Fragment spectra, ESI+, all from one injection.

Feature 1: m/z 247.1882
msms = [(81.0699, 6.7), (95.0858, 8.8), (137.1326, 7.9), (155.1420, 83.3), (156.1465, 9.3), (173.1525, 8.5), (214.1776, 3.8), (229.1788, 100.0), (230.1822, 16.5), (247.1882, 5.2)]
Composition C13H27O4+; not identified further. Likely class: Glycerolipids. Eluted at 5.1 min.

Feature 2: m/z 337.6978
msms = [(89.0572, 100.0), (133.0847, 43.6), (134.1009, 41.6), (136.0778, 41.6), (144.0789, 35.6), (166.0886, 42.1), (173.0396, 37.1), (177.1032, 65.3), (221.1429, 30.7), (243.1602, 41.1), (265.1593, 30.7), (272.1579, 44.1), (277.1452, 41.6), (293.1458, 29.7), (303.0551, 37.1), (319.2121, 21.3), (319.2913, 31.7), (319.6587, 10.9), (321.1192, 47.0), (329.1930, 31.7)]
Unknown. Eluted at 3.0 min.

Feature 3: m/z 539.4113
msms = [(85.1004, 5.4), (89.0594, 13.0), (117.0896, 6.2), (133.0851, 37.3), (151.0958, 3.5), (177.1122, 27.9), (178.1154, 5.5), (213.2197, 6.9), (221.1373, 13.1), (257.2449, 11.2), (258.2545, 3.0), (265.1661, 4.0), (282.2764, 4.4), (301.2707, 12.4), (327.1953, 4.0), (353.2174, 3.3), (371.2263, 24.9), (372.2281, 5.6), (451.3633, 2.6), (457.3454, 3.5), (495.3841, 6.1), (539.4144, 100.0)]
Ion C28H59O9+, likely [M+H]+ of C28H58O9; structure open. Likely class: Organooxygen compounds. Eluted at 6.6 min.
Chance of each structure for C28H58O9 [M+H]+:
  Octaethylene glycol monododecyl ether, CCCCCCCCCCCCOCCOCCOCCOCCOCCOCCOCCOCCO, p=0.50
  other, p=0.50

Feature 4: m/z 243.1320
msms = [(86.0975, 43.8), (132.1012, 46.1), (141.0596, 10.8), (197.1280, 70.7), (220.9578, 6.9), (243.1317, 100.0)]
Ion C11H19N2O4+, likely [M+H]+ of C11H18N2O4; structure open. Likely class: Carboxylic acids and derivatives. Eluted at 2.4 min.
Chance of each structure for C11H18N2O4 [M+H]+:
  Pyroglutamylleucine, CC(C)CC(NC(=O)C1CCC(=O)N1)C(=O)O, p=0.44
  PyroglutamylIsoleucine, CCC(C)C(NC(=O)C1CCC(=O)N1)C(=O)O, p=0.12
  2-[(5-oxopyrrolidine-2-carbonyl)amino]hexanoic acid, CCCCC(NC(=O)C1CCC(=O)N1)C(=O)O, p=0.09
  other, p=0.35

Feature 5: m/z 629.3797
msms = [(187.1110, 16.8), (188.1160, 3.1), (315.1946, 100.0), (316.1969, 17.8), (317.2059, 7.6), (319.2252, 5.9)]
Composition C40H53O6+; not identified further. Likely class: Prenol lipids. Eluted at 5.7 min.

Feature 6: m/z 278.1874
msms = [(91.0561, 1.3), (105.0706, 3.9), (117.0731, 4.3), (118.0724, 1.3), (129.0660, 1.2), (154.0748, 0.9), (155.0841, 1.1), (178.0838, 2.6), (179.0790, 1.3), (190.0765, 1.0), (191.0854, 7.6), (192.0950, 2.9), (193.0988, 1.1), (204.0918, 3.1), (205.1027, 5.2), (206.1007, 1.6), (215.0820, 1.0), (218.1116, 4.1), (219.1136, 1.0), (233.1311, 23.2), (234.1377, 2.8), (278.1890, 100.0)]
Composition C20H24N+; not identified further. Likely class: Dibenzocycloheptenes. Eluted at 4.1 min.

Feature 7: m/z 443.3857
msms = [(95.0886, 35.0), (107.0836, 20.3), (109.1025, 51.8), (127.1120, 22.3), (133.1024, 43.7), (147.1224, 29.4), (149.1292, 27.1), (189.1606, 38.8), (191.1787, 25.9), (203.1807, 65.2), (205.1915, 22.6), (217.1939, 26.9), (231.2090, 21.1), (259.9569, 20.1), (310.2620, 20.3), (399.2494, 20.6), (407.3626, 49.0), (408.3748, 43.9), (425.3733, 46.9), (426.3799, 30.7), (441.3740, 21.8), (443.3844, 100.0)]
Composition C30H51O2+; not identified further. Eluted at 8.1 min.

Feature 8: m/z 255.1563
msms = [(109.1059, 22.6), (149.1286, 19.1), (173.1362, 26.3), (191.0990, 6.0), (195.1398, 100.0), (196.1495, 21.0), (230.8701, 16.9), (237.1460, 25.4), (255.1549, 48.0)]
Composition C12H24NaO4+; not identified further. Eluted at 4.5 min.

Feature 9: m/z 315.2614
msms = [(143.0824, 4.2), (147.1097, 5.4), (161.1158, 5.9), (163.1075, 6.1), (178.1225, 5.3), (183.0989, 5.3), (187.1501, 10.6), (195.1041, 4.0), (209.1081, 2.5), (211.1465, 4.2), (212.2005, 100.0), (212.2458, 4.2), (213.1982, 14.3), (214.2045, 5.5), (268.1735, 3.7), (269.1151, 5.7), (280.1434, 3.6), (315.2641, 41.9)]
Composition C17H35N2O3+; not identified further. Eluted at 4.0 min.
Chance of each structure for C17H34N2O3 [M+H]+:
  2-[3-(decanoylamino)propyl-dimethylazaniumyl]acetate, CCCCCCCCCC(=O)NCCC[N+](C)(C)CC(=O)[O-], p=0.52
  other, p=0.48

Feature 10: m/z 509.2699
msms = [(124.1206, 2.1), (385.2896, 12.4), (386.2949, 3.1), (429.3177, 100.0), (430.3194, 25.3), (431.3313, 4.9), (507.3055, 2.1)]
Ion C22H46NaO9S+, likely [M+Na]+ of C22H46O9S; structure open. Likely class: Organic sulfuric acids and derivatives. Eluted at 5.9 min.
Chance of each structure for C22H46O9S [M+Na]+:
  C12-alkyl-5-ethoxy-sulfate, CCCCCCCCCCCCOCCOCCOCCOCCOCCOS(=O)(=O)O, p=0.43
  other, p=0.57

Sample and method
Organism or sample type: Homo sapiens
MS platform: maXis
Preparation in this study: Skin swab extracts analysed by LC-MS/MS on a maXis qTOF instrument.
Material: skin swab extract
Data set: skin swabs
